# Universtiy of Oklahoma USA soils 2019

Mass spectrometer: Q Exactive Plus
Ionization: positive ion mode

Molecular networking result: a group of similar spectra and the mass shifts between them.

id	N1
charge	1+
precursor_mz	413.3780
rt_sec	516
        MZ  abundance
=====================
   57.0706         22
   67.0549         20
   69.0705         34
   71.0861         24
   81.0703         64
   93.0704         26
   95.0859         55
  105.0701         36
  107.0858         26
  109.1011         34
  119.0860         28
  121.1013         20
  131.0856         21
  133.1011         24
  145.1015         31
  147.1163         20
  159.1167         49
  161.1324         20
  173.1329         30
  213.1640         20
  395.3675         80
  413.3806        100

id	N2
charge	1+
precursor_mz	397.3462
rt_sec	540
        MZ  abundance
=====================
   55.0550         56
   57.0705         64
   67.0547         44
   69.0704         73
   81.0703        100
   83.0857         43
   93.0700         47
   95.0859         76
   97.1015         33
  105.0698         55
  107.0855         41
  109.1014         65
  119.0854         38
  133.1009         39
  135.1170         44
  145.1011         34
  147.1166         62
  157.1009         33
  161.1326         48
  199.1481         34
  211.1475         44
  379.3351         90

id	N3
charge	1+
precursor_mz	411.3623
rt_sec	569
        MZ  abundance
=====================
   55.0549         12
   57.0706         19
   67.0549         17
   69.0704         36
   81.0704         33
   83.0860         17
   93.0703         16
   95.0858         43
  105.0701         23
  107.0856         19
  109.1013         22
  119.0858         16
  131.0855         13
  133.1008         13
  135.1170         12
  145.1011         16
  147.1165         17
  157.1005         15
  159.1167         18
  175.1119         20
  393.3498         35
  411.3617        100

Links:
N1 - N2: 16.0317 (+CH4)
N1 - N3: 2.0157 (+H2)

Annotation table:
N2: Formula C28H44O, ion [M+H]+. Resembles ergocalciferol (C=C1CCC(O)CC1=CC=C1CCCC2(C)C1CCC2C(C)C=CC(C)C(C)C) but not peak for peak; possibly an isomer. Compound class: Lipids and lipid-like molecules > Steroids and steroid derivatives.
N1: Peaks explained: 395.3675 C29H47+, 95.0859 C7H11+, 81.0703 C6H9+. The ion is C29H49O+. Class: Steroids and steroid derivatives. (p = 1.00)
N3: The ion is C29H47O+. Class: Steroids and steroid derivatives.
